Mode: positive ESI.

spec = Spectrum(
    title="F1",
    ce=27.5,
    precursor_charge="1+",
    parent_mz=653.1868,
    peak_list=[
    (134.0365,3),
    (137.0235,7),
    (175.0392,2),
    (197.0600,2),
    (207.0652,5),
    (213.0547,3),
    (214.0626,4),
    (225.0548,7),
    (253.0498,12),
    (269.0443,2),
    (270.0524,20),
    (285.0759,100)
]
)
Ion formula C33H33O14+; adduct and structure open. Class: Isoflavonoids.

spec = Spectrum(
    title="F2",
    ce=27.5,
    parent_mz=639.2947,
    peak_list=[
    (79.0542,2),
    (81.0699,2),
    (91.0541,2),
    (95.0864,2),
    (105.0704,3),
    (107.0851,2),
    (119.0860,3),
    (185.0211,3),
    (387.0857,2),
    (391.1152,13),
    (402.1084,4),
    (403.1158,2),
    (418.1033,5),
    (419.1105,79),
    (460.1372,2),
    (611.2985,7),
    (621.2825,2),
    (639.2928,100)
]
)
Unknown.

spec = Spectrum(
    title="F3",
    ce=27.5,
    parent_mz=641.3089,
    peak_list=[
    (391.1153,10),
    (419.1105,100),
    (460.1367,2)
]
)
Unassigned.

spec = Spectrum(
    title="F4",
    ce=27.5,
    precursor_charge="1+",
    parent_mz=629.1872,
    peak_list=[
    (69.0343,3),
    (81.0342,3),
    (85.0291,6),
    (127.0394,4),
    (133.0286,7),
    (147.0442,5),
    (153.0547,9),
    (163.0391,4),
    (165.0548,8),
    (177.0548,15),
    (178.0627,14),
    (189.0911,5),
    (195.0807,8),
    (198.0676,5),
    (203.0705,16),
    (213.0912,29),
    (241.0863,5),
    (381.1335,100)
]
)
Ion C31H33O14+, likely [M+H]+ of C31H32O14; structure open. Class: Isoflavonoids.

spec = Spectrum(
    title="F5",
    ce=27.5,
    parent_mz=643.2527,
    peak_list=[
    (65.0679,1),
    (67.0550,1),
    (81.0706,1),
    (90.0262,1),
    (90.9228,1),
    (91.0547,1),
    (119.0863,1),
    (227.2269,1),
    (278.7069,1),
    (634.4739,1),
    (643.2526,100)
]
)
Unknown.

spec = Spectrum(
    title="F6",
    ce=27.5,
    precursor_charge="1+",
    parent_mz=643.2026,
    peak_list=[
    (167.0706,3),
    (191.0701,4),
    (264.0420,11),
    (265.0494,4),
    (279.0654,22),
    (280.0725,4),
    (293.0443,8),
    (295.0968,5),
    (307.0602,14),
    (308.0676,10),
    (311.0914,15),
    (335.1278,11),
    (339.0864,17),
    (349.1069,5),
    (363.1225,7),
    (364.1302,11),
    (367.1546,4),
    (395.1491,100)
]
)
Fragment formulas: 395.1491 C23H23O6+, 279.0654 C17H11O4+. Ion C32H35O14+, likely [M+H]+ of C32H34O14; structure open. Class: Isoflavonoids.

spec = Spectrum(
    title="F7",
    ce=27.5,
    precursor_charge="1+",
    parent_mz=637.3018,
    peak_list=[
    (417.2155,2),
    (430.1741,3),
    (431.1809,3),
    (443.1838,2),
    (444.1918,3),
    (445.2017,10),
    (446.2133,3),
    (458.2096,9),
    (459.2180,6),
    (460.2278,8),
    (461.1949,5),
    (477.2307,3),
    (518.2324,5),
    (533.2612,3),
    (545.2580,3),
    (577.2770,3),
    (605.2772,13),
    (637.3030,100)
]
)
Ion C37H41N4O6+, likely [M+H]+ of C37H40N4O6; structure open. Class: Tetrapyrroles and derivatives.
Candidates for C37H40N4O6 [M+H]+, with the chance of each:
- C=CC1=C(C)C2=CC3=NC(=C(CC(=O)OC)C4=NC(=CC5=NC(=CC1=N2)C(C)=C5CC)C(C)=C4C(=O)OC)C(CCC(=O)OC)C3C, p=17%
- C=Cc1c2[nH]c(c1C)C=C1NC(=C3c4[nH]c(c(C)c4C(=O)C3C(=O)OC)C=c3[nH]c(c(C=O)c3CC)=C2)C(CCC(=O)OCC)C1C, p=9%
- other, p=74%

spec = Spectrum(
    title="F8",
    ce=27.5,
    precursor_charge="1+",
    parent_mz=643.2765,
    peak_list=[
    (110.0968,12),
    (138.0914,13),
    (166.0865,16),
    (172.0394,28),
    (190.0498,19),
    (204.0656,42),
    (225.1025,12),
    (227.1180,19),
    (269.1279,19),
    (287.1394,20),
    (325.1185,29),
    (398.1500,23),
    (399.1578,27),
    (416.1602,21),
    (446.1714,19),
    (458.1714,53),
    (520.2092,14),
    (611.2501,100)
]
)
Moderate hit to Ep-PxB-6, C=CC1=C(C)C(=Cc2[nH]c(C3c4[nH]c(Cc5[nH]c(C=O)c(C)c5CCO)c(C)c4C(=O)C3C(=O)OC)c(CCC(=O)O)c2C)NC1=O; C35H38N4O8 as [M+H]+. The formula is firmer than the structure.

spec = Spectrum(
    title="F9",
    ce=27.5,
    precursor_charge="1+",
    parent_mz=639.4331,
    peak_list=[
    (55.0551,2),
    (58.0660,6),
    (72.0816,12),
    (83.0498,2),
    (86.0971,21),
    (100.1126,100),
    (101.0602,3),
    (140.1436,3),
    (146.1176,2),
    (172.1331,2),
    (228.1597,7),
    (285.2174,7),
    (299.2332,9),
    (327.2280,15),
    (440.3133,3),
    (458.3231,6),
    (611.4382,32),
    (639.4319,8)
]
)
Fragment formulas: 611.4382 C32H59N4O7+, 100.1126 C6H14N+. Ion C33H59N4O8+, likely [M+H]+ of C33H58N4O8; structure open. Class: Peptidomimetics.
Candidates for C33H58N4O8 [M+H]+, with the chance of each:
- Sporidesmolide-I, CC(C)CC1N=C(O)C(C(C)C)N=C(O)C(C(C)C)OC(=O)C(CC(C)C)N(C)C(=O)C(C(C)C)N=C(O)C(C(C)C)OC1=O, p=30%
- CC(C)CC1NC(=O)C(C(C)C)NC(=O)CC(C)COC(=O)C(CC(C)C)N(C)C(=O)C(C(C)C)NC(=O)C(C(C)C)OC1=O, p=15%
- other, p=55%

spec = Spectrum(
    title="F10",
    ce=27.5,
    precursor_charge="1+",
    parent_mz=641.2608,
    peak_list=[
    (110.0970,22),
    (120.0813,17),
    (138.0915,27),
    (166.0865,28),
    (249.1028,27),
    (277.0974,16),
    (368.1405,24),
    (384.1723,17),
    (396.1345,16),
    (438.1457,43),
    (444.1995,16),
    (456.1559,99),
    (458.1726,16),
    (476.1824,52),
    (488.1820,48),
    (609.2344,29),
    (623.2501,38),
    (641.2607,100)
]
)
Level 2: Cj-PrB | C35H36N4O8 | [M+H]+ | O(C)C(=O)C1C(=O)c2c([nH]c(Cc3[nH]c(C=O)c(C)c3CCO)c2C)C1=C1N=C(C=C2NC(=O)C(C=C)=C2C)C(C)=C1CCC(=O)O Isomers are not excluded.

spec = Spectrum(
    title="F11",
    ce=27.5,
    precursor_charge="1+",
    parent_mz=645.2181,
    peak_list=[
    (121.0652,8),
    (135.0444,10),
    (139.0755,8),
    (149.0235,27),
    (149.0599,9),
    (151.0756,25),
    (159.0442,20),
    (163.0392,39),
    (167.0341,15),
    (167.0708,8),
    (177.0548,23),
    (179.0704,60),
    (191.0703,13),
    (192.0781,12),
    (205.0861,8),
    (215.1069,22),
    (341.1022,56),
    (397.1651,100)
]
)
Ion formula probably C32H37O14+.

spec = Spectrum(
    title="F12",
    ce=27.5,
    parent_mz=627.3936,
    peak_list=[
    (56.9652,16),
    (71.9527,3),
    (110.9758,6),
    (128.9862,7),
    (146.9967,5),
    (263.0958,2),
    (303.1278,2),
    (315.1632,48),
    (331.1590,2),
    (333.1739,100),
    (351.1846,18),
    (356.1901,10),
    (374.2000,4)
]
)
No confident match or formula.

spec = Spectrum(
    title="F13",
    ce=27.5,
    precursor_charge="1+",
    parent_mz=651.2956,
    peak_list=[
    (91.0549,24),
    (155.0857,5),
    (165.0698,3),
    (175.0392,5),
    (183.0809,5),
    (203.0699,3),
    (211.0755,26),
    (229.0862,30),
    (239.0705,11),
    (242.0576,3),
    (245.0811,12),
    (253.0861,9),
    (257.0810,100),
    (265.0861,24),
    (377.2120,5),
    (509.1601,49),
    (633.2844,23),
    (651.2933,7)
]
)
Ion C40H43O8+, likely [M+H]+ of C40H42O8; structure open.
Candidates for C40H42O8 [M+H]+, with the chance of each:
- CC(=CCc1c(O)cc(C=Cc2ccc(O)cc2O)cc1O)CCCCC(C)=CCc1c(O)cc(C=Cc2ccc(O)cc2O)cc1O, p=21%
- CC(C)=C1CCc2ccc(cc2)CC(CCc2ccccc2)CC(=O)OC2c3c(ccc4c(CO)cc(=O)oc34)OC(C)(C)C2OC1=O, p=4%
- other, p=75%

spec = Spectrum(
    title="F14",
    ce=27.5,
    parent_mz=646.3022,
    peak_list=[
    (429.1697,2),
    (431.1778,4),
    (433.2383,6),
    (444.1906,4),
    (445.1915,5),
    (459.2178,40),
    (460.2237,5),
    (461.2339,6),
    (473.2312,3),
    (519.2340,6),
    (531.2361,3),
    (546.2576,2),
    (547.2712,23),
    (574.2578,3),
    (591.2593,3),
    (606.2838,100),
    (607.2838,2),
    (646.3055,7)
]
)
No confident match or formula.

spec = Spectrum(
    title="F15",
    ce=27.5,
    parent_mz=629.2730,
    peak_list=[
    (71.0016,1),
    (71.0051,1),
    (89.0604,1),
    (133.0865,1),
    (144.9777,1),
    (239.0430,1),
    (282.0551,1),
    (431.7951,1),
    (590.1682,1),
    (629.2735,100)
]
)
Not annotated.

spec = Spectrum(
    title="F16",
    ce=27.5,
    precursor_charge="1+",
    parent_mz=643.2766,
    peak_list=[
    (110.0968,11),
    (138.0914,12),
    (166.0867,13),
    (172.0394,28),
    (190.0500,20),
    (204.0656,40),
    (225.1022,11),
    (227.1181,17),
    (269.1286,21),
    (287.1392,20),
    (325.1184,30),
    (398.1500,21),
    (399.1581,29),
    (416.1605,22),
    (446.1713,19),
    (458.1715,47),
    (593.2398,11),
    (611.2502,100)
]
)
Peaks explained: 611.2502 C34H35N4O7+, 458.1715 C26H24N3O5+, 325.1184 C18H17N2O4+, 204.0656 C11H10NO3+. Putatively Ep-PxB-6 (C35H38N4O8, [M+H]+): C=CC1=C(C)C(=Cc2[nH]c(C3c4[nH]c(Cc5[nH]c(C=O)c(C)c5CCO)c(C)c4C(=O)C3C(=O)OC)c(CCC(=O)O)c2C)NC1=O.

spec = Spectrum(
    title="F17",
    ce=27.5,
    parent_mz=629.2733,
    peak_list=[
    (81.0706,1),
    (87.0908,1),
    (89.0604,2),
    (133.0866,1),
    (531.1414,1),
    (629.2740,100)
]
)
No annotation.

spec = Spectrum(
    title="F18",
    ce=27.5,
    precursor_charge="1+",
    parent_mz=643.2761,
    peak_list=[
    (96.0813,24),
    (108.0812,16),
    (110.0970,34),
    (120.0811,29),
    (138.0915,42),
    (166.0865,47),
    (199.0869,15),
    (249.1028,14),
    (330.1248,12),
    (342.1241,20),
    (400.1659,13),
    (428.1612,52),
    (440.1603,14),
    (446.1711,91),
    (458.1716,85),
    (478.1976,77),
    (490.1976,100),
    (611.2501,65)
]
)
Ion C35H39N4O8+, likely [M+H]+ of C35H38N4O8; structure open. Class: Tetrapyrroles and derivatives.
Candidates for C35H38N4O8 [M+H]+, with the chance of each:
- C=CC1=C(C)C(=CC2=NC(=C3c4[nH]c(Cc5[nH]c(C=O)c(C)c5CCO)c(C)c4C(=O)C3C(=O)OC)C(CCC(=O)O)C2C)NC1=O (in silico), p=14%
- other, p=86%

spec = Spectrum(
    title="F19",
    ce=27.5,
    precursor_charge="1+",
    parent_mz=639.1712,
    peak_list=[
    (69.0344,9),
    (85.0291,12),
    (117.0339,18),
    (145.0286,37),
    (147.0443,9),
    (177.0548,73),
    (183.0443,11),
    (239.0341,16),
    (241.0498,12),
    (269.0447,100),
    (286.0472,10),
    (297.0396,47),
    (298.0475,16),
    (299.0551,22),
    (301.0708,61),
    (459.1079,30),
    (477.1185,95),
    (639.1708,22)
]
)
Ion formula C32H31O14+; adduct and structure open.

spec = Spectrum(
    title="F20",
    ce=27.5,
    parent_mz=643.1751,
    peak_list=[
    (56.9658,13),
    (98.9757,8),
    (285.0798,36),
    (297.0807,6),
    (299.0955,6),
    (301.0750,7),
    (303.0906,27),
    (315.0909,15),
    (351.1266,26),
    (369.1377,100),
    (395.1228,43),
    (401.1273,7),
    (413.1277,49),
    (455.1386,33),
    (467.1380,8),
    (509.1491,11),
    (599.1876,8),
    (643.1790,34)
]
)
Not annotated.

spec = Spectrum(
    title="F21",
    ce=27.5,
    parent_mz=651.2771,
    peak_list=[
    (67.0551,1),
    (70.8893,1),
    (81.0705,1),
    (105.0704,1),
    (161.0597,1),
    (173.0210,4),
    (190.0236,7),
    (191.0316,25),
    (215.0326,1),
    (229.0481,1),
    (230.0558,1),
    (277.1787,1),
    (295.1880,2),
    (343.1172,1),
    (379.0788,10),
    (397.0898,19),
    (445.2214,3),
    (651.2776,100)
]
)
No confident match or formula.

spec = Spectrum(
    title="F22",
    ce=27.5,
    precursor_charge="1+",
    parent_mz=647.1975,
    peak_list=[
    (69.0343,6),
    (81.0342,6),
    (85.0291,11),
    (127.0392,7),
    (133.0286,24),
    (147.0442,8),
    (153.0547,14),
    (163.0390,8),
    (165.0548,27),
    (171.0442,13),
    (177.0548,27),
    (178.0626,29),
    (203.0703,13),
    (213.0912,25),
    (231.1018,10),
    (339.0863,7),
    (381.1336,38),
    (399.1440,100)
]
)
Main product ions: 399.1440 C22H23O7+, 381.1336 C22H21O6+, 213.0912 C14H13O2+, 177.0548 C10H9O3+, 165.0548 C9H9O3+, 133.0286 C8H5O2+. Ion C31H35O15+, likely [M+H]+ of C31H34O15; structure open.

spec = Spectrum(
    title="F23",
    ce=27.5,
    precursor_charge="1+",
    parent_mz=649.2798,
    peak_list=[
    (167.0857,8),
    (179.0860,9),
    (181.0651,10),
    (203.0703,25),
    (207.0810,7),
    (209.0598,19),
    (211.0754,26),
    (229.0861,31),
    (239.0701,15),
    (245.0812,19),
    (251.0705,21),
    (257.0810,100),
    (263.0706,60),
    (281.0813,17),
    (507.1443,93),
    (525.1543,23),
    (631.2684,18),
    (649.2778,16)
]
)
Ion formula C40H41O8+; adduct and structure open.

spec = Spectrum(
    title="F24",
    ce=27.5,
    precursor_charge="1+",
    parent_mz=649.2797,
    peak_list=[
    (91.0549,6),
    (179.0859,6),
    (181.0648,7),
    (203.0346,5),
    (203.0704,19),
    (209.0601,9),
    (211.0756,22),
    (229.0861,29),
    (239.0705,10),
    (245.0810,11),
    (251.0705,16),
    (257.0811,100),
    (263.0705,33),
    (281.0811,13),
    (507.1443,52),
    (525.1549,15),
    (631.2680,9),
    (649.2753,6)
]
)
Peaks explained: 507.1443 C31H23O7+, 257.0811 C15H13O4+. Ion formula C40H41O8+; adduct and structure open.

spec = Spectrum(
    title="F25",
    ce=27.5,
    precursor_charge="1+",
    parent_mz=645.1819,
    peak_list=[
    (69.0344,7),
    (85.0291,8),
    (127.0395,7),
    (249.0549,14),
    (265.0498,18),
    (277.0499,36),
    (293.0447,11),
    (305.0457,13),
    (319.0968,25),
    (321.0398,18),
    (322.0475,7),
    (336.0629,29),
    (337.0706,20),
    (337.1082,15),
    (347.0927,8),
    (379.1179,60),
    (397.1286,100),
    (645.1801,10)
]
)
Formula C31H32O15 ([M+H]+), rings plus double bonds: 16. No structure assigned.

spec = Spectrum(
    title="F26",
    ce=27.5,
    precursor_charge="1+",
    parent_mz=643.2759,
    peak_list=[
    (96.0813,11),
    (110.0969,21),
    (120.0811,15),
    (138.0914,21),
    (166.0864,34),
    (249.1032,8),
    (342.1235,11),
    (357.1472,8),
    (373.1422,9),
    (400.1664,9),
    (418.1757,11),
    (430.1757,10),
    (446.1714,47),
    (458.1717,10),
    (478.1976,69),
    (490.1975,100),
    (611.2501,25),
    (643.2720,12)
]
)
Fragment formulas: 611.2501 C34H35N4O7+, 490.1975 C27H28N3O6+, 478.1976 C26H28N3O6+, 446.1714 C25H24N3O5+, 166.0864 C9H12NO2+, 138.0914 C8H12NO+. Ion C35H39N4O8+, likely [M+H]+ of C35H38N4O8; structure open. Class: Tetrapyrroles and derivatives.
Candidates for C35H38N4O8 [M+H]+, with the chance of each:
- C=CC1=C(C)C(=CC2=NC(=C3c4[nH]c(Cc5[nH]c(C=O)c(C)c5CCO)c(C)c4C(=O)C3C(=O)OC)C(CCC(=O)O)C2C)NC1=O (in silico), p=14%
- other, p=86%

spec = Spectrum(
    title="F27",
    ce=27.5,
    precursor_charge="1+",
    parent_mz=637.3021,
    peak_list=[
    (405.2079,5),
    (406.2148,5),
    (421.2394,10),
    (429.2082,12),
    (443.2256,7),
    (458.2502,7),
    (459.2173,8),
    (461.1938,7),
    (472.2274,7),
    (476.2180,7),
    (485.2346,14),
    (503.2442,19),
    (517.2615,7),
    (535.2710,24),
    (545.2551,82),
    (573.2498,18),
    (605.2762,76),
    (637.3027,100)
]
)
Ion C37H41N4O6+, likely [M+H]+ of C37H40N4O6; structure open. Class: Tetrapyrroles and derivatives.
Candidates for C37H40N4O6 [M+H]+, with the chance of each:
- C=Cc1c(C)c2cc3[nH]c(cc4nc(c(CC(=O)OC)c5nc(cc1[nH]2)C(C)=C5C(=O)OC)C(CCC(=O)OC)C4C)c(C)c3C=C, p=23%
- other, p=77%

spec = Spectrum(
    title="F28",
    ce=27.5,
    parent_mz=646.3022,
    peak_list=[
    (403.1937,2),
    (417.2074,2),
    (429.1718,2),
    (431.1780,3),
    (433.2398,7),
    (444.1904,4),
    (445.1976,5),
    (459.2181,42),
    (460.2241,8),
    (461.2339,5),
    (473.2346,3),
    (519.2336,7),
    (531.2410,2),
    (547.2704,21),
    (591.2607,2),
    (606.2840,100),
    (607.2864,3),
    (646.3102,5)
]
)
Not annotated.

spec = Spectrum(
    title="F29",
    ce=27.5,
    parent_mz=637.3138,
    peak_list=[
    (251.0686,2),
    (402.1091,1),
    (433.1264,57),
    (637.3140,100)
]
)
Not annotated.

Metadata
Organism listed for the study: Amorpha fruticosa
Mass spectrometer: Q Exactive
Data set: Reference metabolome of Amorpha fruticosa, several tissues, redundant spectra removed
